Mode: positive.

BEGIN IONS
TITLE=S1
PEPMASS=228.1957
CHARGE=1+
81.0700 42 C6H9+
83.0856 38 C6H11+
93.0699 13 C7H9+
95.0855 100 C7H11+
97.1011 27 C7H13+
109.1011 66 C8H13+
111.0804 11 C7H11O+
119.0854 18 C9H11+
133.1011 22 C10H13+ (C3H13NO2 lost)
147.1168 12 C11H15+ (C2H11NO2 lost)
151.1481 11 C11H19+ (C2H7NO2 lost)
175.1481 67 C13H19+ (2 H2O + NH3 lost)
193.1586 28 C13H21O+ (H2O + NH3 lost)
228.1958 11 C13H26NO2+ (precursor)
END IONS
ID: Ion formula C13H26NO2+; adduct and structure open. Likely class: Fatty Acyls. Estimated probability 1.00. It comes off at 577 s.

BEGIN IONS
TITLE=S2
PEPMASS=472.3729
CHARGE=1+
115.0866 100 C5H11N2O+
116.0706 44 C5H10NO2+
127.0863 7 C6H11N2O+
133.0971 28 C5H13N2O2+
155.0819 2
172.1081 14 C7H14N3O2+
173.0921 2
190.1184 5 C7H16N3O3+
219.1746 2
261.9502 2
265.2532 2
434.7166 2
454.3660 5 C25H48N3O4+ (H2O lost)
472.3753 41 C25H50N3O5+ (precursor)
END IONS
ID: Likely formula C25H49N3O5 ([M+H]+, ion C25H50N3O5+). Estimated probability 1.00. It comes off at 581 s.
Chance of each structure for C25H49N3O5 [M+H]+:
  CCCCCCCCCCCCCCCC(O)CC(=O)NCC(=O)NC(CCCN)C(=O)O (in silico) (17%)
  none of these (83%)

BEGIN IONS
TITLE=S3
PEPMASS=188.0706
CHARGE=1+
92.0492 3 C6H6N+ (C5H4O2 lost)
95.0494 1 C6H7O+ (C5H3NO lost)
106.0651 11 C7H8N+ (C4H2O2 lost)
115.0541 1
118.0652 1
120.0443 17 C7H6NO+ (C4H4O lost)
132.0804 3 C9H10N+ (C2O2 lost)
142.0649 2 C10H8N+ (CH2O2 lost)
146.0598 3 C9H8NO+ (C2H2O lost)
160.0757 25 C10H10NO+ (CO lost)
165.0218 1
188.0705 100 C11H10NO2+ (precursor)
END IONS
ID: Ion formula C11H10NO2+; adduct and structure open. Estimated probability 1.00. It comes off at 562 s.

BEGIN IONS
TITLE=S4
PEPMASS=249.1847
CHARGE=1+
81.0700 15 C6H9+
95.0855 29 C7H11+
99.0804 23 C6H11O+
105.0698 13 C8H9+
107.0855 23 C8H11+
119.0855 41 C9H11+
133.1011 38 C10H13+
147.1168 28 C11H15+
161.1325 15 C12H17+ (C4H8O2 lost)
175.1481 14 C13H19+ (C3H6O2 lost)
177.1273 33 C12H17O+ (C4H8O lost)
189.1637 100 C14H21+ (C2H4O2 lost)
207.1380 12 C13H19O2+ (C3H6 lost)
219.1744 65 C15H23O+ (CH2O lost)
END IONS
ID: Ion formula C16H25O2+; adduct and structure open. Estimated probability 1.00. It comes off at 570 s.

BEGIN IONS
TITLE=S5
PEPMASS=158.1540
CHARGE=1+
81.0699 1
86.0601 1
88.0757 26 C4H10NO+ (C5H10 lost)
100.0757 1 C5H10NO+ (C4H10 lost)
102.0913 13 C5H12NO+ (C4H8 lost)
116.1069 2 C6H14NO+ (C3H6 lost)
125.0027 1
158.1540 100 C9H20NO+ (precursor)
END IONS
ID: Likely formula C9H19NO ([M+H]+, ion C9H20NO+). Estimated probability 1.00. It comes off at 587 s.
Chance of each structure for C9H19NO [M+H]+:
  Nonanamide, CCCCCCCCC(N)=O (30%)
  none of these (70%)

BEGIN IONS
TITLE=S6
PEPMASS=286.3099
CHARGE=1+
83.0856 6 C6H11+
95.0854 3
97.1013 6 C7H13+
109.1011 3
111.1168 3
122.0600 9
166.0862 27
168.1020 3
240.1591 5
250.0884 8
250.1514 4
268.1000 6
268.2996 100 C18H38N+ (H2O lost)
286.3102 33 C18H40NO+ (precursor)
END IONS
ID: Likely formula C18H39NO ([M+H]+, ion C18H40NO+). Estimated probability 0.91. It comes off at 579 s.

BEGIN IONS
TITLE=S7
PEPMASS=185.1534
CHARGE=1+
81.0700 30 C6H9+
83.0856 71 C6H11+
84.9598 19
93.0699 41 C7H9+ (C4H12O2 lost)
95.0855 18 C7H11+ (C4H10O2 lost)
97.0648 30 C6H9O+ (C5H12O lost)
97.1011 17
107.0855 43 C8H11+ (C3H10O2 lost)
109.1012 20 C8H13+ (C3H8O2 lost)
111.0804 24 C7H11O+ (C4H10O lost)
117.9797 16
121.1011 28 C9H13+ (C2H8O2 lost)
149.1325 100 C11H17+ (2 H2O lost)
167.1431 31 C11H19O+ (H2O lost)
END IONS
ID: [M+H]+ of C11H20O2. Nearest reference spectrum delta-Undecalactone, C(CC)CCCC1CCCC(=O)O1; the fit is partial, so an isomer is as likely. Ambiguous: gamma-Undecalactone (CCCCCCCC1CCC(=O)O1) fits too. It comes off at 593 s.

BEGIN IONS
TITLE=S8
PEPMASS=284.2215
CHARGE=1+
81.0700 9 C6H9+
95.0856 16 C7H11+
99.0803 8 C6H11O+
107.0856 11 C8H11+
119.0858 13 C9H11+
133.1013 15 C10H13+
147.1170 14 C11H15+
161.1330 6
177.1270 14
189.1637 100 C14H21+ (C2H9NO3 lost)
219.1745 85 C15H23O+ (CH7NO2 lost)
243.2879 6
249.1849 40 C16H25O2+ (H2O + NH3 lost)
266.1765 8
END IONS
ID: Ion formula C16H30NO3+; adduct and structure open. Estimated probability 0.95. It comes off at 571 s.

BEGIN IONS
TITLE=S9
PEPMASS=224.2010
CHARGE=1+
81.0700 69 C6H9+
83.0857 26 C6H11+
95.0855 79 C7H11+
107.0855 28 C8H11+
109.1012 86 C8H13+
119.0855 38 C9H11+
123.1168 56 C9H15+
133.1012 51
147.1168 28 C11H15+ (C3H11NO lost)
155.9747 41
189.1637 100 C14H21+ (H2O + NH3 lost)
200.9724 25
207.1743 43 C14H23O+ (NH3 lost)
224.2008 36 C14H26NO+ (precursor)
END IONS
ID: Ion formula C14H26NO+; adduct and structure open. Estimated probability 0.98. It comes off at 569 s.

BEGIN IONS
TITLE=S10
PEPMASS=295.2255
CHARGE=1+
81.0699 46 C6H9+
93.0699 45 C7H9+
95.0852 41 C7H11+
107.0854 33 C8H11+
109.1011 28 C8H13+
119.0856 21 C9H11+
121.1012 40 C9H13+
123.0799 18 C8H11O+
133.1009 20 C10H13+
135.1166 30 C10H15+
149.1322 18 C11H17+
161.1324 19 C12H17+
277.2156 100 C18H29O2+ (H2O lost)
295.2254 32 C18H31O3+ (precursor)
END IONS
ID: Ion formula C18H31O3+; adduct and structure open. Estimated probability 1.00. It comes off at 589 s.

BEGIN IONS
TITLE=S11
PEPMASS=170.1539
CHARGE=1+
81.0700 7 C6H9+ (C4H11NO lost)
86.0598 6 C4H8NO+ (C6H12 lost)
93.0698 5 C7H9+ (C3H11NO lost)
95.0853 6 C7H11+ (C3H9NO lost)
97.0647 10 C6H9O+ (C4H11N lost)
100.0756 9 C5H10NO+ (C5H10 lost)
107.0854 6 C8H11+ (C2H9NO lost)
111.0805 5 C7H11O+ (C3H9N lost)
111.1167 16 C8H15+ (C2H5NO lost)
114.0914 7 C6H12NO+ (C4H8 lost)
128.1433 38 C8H18N+ (C2H2O lost)
135.1167 21 C10H15+ (H2O + NH3 lost)
153.1273 17 C10H17O+ (NH3 lost)
170.1539 100 C10H20NO+ (precursor)
END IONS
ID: Likely formula C10H19NO ([M+H]+, ion C10H20NO+). Estimated probability 0.85. It comes off at 594 s.

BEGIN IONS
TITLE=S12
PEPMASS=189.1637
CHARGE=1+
81.0700 18 C6H9+
91.0541 7 C7H7+ (C7H14 lost)
93.0698 5 C7H9+ (C7H12 lost)
95.0855 45 C7H11+ (C7H10 lost)
105.0700 18 C8H9+ (C6H12 lost)
107.0855 22 C8H11+ (C6H10 lost)
109.1011 11 C8H13+ (C6H8 lost)
119.0855 44 C9H11+ (C5H10 lost)
121.1012 10 C9H13+ (C5H8 lost)
133.1011 54 C10H13+ (C4H8 lost)
147.1168 31 C11H15+ (C3H6 lost)
161.1324 10 C12H17+ (C2H4 lost)
165.0214 24
189.1638 100 C14H21+ (precursor)
END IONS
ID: Ion formula C14H21+; adduct and structure open. Estimated probability 1.00. It comes off at 571 s.

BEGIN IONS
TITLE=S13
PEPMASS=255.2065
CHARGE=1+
81.0700 37 C6H9+
83.0856 40 C6H11+
95.0855 100 C7H11+
97.1012 24 C7H13+
109.1012 83 C8H13+
119.0855 15 C9H11+
123.1168 12 C9H15+
133.1011 18 C10H13+
151.1481 11 C11H19+
175.1482 85 C13H19+ (CH8N2O2 lost)
193.1587 44 C13H21O+ (CH6N2O lost)
211.1693 20 C13H23O2+ (CH4N2 lost)
228.1958 82 C13H26NO2+ (HCN lost)
255.2067 18 C14H27N2O2+ (precursor)
END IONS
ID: Ion formula C14H27N2O2+; adduct and structure open. Estimated probability 0.95. It comes off at 568 s.

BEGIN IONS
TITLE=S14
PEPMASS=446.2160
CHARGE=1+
81.0336 2
83.0491 6 C5H7O+
85.0284 5 C4H5O2+
99.0437 3
107.0856 6 C8H11+
111.0442 6 C6H7O2+
119.0855 100 C9H11+
129.0546 9 C6H9O3+
133.0647 32 C9H9O+
135.0804 16 C9H11O+
147.0652 36
149.0598 13 C9H9O2+
295.1182 3
429.1896 2
END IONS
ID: C23H29N5NaO3+ fits the precursor and fragments; [M+Na]+ of C23H29N5O3. Structure not assigned. It comes off at 594 s.

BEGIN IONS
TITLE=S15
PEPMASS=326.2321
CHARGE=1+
81.0700 20 C6H9+
121.1012 28 C9H13+
133.1012 24 C10H13+
135.1167 25 C10H15+
147.1167 27 C11H15+
161.0961 22 C11H13O+
171.1169 20 C13H15+
175.1118 26 C12H15O+
237.1636 26 C18H21+ (H11NO4 lost)
255.1743 54 C18H23O+ (H9NO3 lost)
272.2004 34 C18H26NO+ (3 H2O lost)
273.1846 100 C18H25O2+ (2 H2O + NH3 lost)
290.2110 53 C18H28NO2+ (2 H2O lost)
291.1948 39 C18H27O3+ (H2O + NH3 lost)
END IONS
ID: Ion formula C18H32NO4+; adduct and structure open. Estimated probability 0.99. It comes off at 564 s.

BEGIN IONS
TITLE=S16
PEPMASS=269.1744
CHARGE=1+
81.0700 29 C6H9+
95.0855 37 C7H11+
107.0855 23 C8H11+
109.1012 23 C8H13+
121.1010 19 C9H13+
145.1013 15 C11H13+
149.1326 13 C11H17+
163.1481 31 C12H19+
187.1480 18 C14H19+ (CH6O4 lost)
205.1590 21 C14H21O+ (CH2O2 + H2O lost)
223.1696 31 C14H23O2+ (CH2O2 lost)
233.1537 100 C15H21O2+ (2 H2O lost)
251.1627 36
251.2018 18
END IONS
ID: Ion formula C15H25O4+; adduct and structure open. Estimated probability 0.99. It comes off at 584 s.

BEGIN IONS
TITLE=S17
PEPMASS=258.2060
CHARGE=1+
81.0700 7 C6H9+
83.0856 5 C6H11+
95.0855 12 C7H11+
97.1011 5 C7H13+
109.1011 4 C8H13+
121.1011 8 C9H13+
135.1167 5 C10H15+
138.1276 5 C9H16N+
177.1637 10 C13H21+ (CH7NO3 lost)
194.1902 26 C13H24N+ (CH2O2 + H2O lost)
195.1742 4 C13H23O+ (CH5NO2 lost)
212.2008 4 C13H26NO+ (CH2O2 lost)
222.1851 4 C14H24NO+ (2 H2O lost)
240.1957 100 C14H26NO2+ (H2O lost)
END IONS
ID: Likely formula C14H27NO3 ([M+H]+, ion C14H28NO3+). Estimated probability 1.00. It comes off at 577 s.
Chance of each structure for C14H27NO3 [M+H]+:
  14-amino-14-oxotetradecanoic acid, NC(=O)CCCCCCCCCCCCC(=O)O (in silico) (12%)
  14-amino-7-oxotetradecanoic acid, NCCCCCCCC(=O)CCCCCC(=O)O (6%)
  none of these (82%)

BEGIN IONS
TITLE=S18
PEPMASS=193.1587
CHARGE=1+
81.0700 29 C6H9+
91.0541 13 C7H7+
93.0698 23 C7H9+
95.0855 45 C7H11+ (C6H10O lost)
105.0697 16 C8H9+ (C5H12O lost)
107.0854 18 C8H11+ (C5H10O lost)
109.1012 24 C8H13+ (C5H8O lost)
119.0854 31 C9H11+ (C4H10O lost)
121.1012 13 C9H13+ (C4H8O lost)
133.1011 37 C10H13+ (C3H8O lost)
147.1168 23 C11H15+ (C2H6O lost)
149.1325 21 C11H17+ (C2H4O lost)
175.1481 97 C13H19+ (H2O lost)
193.1586 100 C13H21O+ (precursor)
END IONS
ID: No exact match. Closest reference: 12-Hydroxy lauric acid, O=C(O)CCCCCCCCCCCO ([M+H-2H2O]+ 181.1587), shifted by +12.0000 (+C). Ion formula C13H21O+. Treat the relationship as a lead only. It comes off at 583 s.

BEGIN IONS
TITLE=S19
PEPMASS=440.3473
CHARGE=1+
81.0700 4 C6H9+
95.0856 5 C7H11+
97.1013 5 C7H13+
109.1013 4 C8H13+
115.0866 100 C5H11N2O+
116.0706 39 C5H10NO2+
133.0970 32 C5H13N2O2+
135.1167 3 C10H15+
172.1082 7 C7H14N3O2+
233.2261 8 C17H29+
308.2586 7 C19H34NO2+
404.3531 7
422.3373 5 C24H44N3O3+ (H2O lost)
440.3487 35 C24H46N3O4+ (precursor)
END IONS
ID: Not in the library, but it fragments like FA 17:1 amide of ornithine offset by +57.0215 = +C2H3NO. Formula C24H45N3O4, [M+H]+. The link is tentative. It comes off at 580 s.

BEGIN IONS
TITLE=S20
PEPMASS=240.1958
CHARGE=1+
81.0700 54 C6H9+
83.0856 13 C6H11+
93.0699 17 C7H9+
95.0855 100 C7H11+
107.0855 21 C8H11+
109.1012 28 C8H13+
111.0441 34 C6H7O2+
121.1012 35 C9H13+
130.1590 41
135.1169 13 C10H15+
177.1639 13 C13H21+ (CH5NO2 lost)
187.1483 23 C14H19+ (2 H2O + NH3 lost)
223.1694 26 C14H23O2+ (NH3 lost)
240.1955 23 C14H26NO2+ (precursor)
END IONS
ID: Ion formula C14H26NO2+; adduct and structure open. Estimated probability 0.99. It comes off at 597 s.

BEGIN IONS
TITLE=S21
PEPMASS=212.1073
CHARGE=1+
83.0856 2
88.9524 4
91.0542 100 C7H7+
95.0855 2
105.0335 22 C7H5O+
109.1011 4
134.0601 3
135.9652 2
139.0755 2
152.1068 2
166.1226 8
170.0963 8 C12H12N+ (C2H2O lost)
195.1386 4
212.1070 33 C14H14NO+ (precursor)
END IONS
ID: Ion formula C14H14NO+; adduct and structure open. Estimated probability 1.00. It comes off at 578 s.

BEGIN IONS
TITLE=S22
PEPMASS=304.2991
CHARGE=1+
91.0542 43 C7H7+
212.2373 26 C14H30N+ (C7H8 lost)
224.0592 1
304.2992 100 C21H38N+ (precursor)
END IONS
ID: Ion formula C21H38N+; adduct and structure open. Estimated probability 1.00. It comes off at 568 s.

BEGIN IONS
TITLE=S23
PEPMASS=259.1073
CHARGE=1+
95.0854 1 C7H11+
175.1481 1
199.0498 1 C11H7N2O2+ (C3H8O lost)
203.0450 3 C10H7N2O3+ (C4H8 lost)
215.0451 5 C11H7N2O3+ (C3H8 lost)
216.0530 14 C11H8N2O3+•
227.0814 1 C13H11N2O2+ (CH4O lost)
228.1958 1
229.0607 5 C12H9N2O3+ (C2H6 lost)
243.0763 14 C13H11N2O3+ (CH4 lost)
244.0840 3 C13H12N2O3+•
259.1074 100 C14H15N2O3+ (precursor)
END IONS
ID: Best ion formula, uncertain: C14H15N2O3+. Estimated probability 0.66. It comes off at 582 s.

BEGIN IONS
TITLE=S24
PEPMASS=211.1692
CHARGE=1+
81.0700 48 C6H9+
83.0856 35 C6H11+
93.0699 22 C7H9+
95.0855 100 C7H11+
97.1012 27 C7H13+
105.0699 15 C8H9+
107.0855 14 C8H11+
109.1012 57 C8H13+
119.0855 31
133.1011 32 C10H13+ (C3H10O2 lost)
147.1168 18 C11H15+ (C2H8O2 lost)
175.1481 64 C13H19+ (2 H2O lost)
193.1587 24 C13H21O+ (H2O lost)
211.1681 15 C13H23O2+ (precursor)
END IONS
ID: Ion formula C13H23O2+; adduct and structure open. Estimated probability 1.00. It comes off at 585 s.

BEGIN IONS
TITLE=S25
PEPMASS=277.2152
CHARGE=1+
79.0543 24 C6H7+
81.0700 31 C6H9+
93.0698 46 C7H9+
95.0856 31 C7H11+
105.0698 18 C8H9+
107.0855 37 C8H11+
121.1011 37 C9H13+
133.1013 18 C10H13+
135.1167 48 C10H15+
147.1167 21 C11H15+
149.1325 24 C11H17+
161.1326 26 C12H17+
231.1748 31 C16H23O+ (C2H6O lost)
277.2163 100 C18H29O2+ (precursor)
END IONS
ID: Ion formula C18H29O2+; adduct and structure open. Estimated probability 1.00. It comes off at 593 s.

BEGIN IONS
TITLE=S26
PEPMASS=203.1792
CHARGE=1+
81.0700 6 C6H9+
93.0697 11 C7H9+
95.0855 25 C7H11+
105.0698 36 C8H9+ (C7H14 lost)
107.0854 13 C8H11+ (C7H12 lost)
109.1014 22 C8H13+ (C7H10 lost)
119.0855 35 C9H11+ (C6H12 lost)
121.1009 13 C9H13+ (C6H10 lost)
123.1165 5 C9H15+ (C6H8 lost)
133.1009 31 C10H13+ (C5H10 lost)
147.1168 89 C11H15+ (C4H8 lost)
161.1326 18 C12H17+ (C3H6 lost)
175.1481 4 C13H19+ (C2H4 lost)
203.1795 100 C15H23+ (precursor)
END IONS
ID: Ion formula C15H23+; adduct and structure open. Estimated probability 1.00. It comes off at 596 s.

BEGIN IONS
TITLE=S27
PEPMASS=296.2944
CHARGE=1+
81.0700 16 C6H9+
83.0857 6 C6H11+
93.0698 7 C7H9+
95.0855 15 C7H11+
97.1012 5 C7H13+
107.0855 8 C8H11+
109.1011 7 C8H13+
121.1011 5 C9H13+
135.1169 7 C10H15+
261.2209 5
266.2840 15 C18H36N+ (CH2O lost)
278.2834 12 C19H36N+ (H2O lost)
279.2313 9
296.2940 100 C19H38NO+ (precursor)
END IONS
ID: Ion formula C19H38NO+; adduct and structure open. Estimated probability 0.98. It comes off at 567 s.

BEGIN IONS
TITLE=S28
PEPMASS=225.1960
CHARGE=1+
81.0700 8 C6H9+
93.0699 6 C7H9+
95.0855 6 C7H11+
96.0807 4 C6H10N+
107.0855 7 C8H11+
110.0964 8 C7H12N+
121.1012 6 C9H13+
124.1121 12 C8H14N+
138.1278 10 C9H16N+ (C4H9NO lost)
163.1482 9 C12H19+ (CH6N2O lost)
180.1747 100 C12H22N+ (CH3NO lost)
190.1589 6 C13H20N+ (H2O + NH3 lost)
208.1695 8 C13H22NO+ (NH3 lost)
225.1968 7 C13H25N2O+ (precursor)
END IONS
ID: Likely formula C13H24N2O ([M+H]+, ion C13H25N2O+). Estimated probability 0.73. It comes off at 583 s.

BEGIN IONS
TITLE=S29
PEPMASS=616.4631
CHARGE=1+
97.0648 2
99.0804 5 C6H11O+
101.0961 3
115.0754 10 C6H11O2+
117.0910 100 C6H13O2+
175.1329 41 C9H19O3+
233.1748 15 C12H25O4+
257.2101 2
275.2213 1
291.2165 3
309.2277 1
447.3462 10
448.3494 3
END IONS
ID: PPG (10), CC(O)COC(C)COC(C)COC(C)COC(C)COC(C)COC(C)COC(C)COC(C)COC(C)CO or a close isomer (C30H62O11, [M+NH4]+). Estimated probability 0.95. It comes off at 587 s.
Chance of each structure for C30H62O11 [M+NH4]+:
  PPG (10), CC(O)COC(C)COC(C)COC(C)COC(C)COC(C)COC(C)COC(C)COC(C)COC(C)CO (48%)
  CC(O)COC(C)COC(C)COC(C)COC(C)COCC(C)OCC(C)OCC(C)OCC(C)OCC(C)O (10%)
  none of these (42%)

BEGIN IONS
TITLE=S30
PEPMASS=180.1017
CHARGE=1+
93.0573 1
97.9914 7
108.0809 1
113.9641 1
116.0020 8
120.0443 5 C7H6NO+ (C3H8O lost)
134.0123 1
137.0471 26 C7H7NO2+•
152.0706 87 C8H10NO2+ (C2H4 lost)
165.0785 24 C9H11NO2+•
180.1019 100 C10H14NO2+ (precursor)
END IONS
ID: Likely formula C10H13NO2 ([M+H]+, ion C10H14NO2+). Likely class: Benzene and substituted derivatives. Estimated probability 0.99. It comes off at 595 s.
Chance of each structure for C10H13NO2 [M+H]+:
  ethyl 4-(methylamino)benzoate, CCOC(=O)c1ccc(NC)cc1 (46%)
  none of these (54%)

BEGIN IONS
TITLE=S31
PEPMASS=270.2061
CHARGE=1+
81.0700 28 C6H9+
95.0855 45 C7H11+
107.0856 15 C8H11+
109.1012 51 C8H13+
119.0855 23 C9H11+
121.1011 16 C9H13+
123.1168 32 C9H15+
133.1012 31 C10H13+
147.1169 16 C11H15+
155.1066 24 C9H15O2+
189.1637 100 C14H21+ (CH7NO3 lost)
207.1744 65 C14H23O+ (CH5NO2 lost)
224.2010 79 C14H26NO+ (CH2O2 lost)
252.1956 90 C15H26NO2+ (H2O lost)
END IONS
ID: Ion formula C15H28NO3+; adduct and structure open. Estimated probability 1.00. It comes off at 597 s.

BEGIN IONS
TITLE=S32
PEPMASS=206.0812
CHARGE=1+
85.0284 6 C4H5O2+
92.0494 2
94.0651 77 C6H8N+
95.0490 2
106.0651 5 C7H8N+
113.0232 53 C5H5O3+ (C6H7N lost)
120.0443 8 C7H6NO+ (C4H6O2 lost)
131.0336 1
132.0804 1
142.0653 1
146.0599 2
160.0757 13 C10H10NO+ (CH2O2 lost)
188.0705 100 C11H10NO2+ (H2O lost)
END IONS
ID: Likely formula C11H11NO3 ([M+H]+, ion C11H12NO3+). Estimated probability 0.99. It comes off at 561 s.

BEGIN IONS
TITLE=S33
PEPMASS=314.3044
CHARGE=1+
79.0544 2
81.0699 6 C6H9+
83.0857 4
93.0699 3
95.0855 5 C7H11+
97.1010 3
107.0855 2
109.1013 3
121.1009 3
135.1165 2
266.2838 13 C18H36N+ (CH4O2 lost)
278.2836 10 C19H36N+ (2 H2O lost)
296.2941 100 C19H38NO+ (H2O lost)
314.3090 3 C19H40NO2+ (precursor)
END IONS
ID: Likely formula C19H39NO2 ([M+H]+, ion C19H40NO2+). Estimated probability 0.97. It comes off at 569 s.
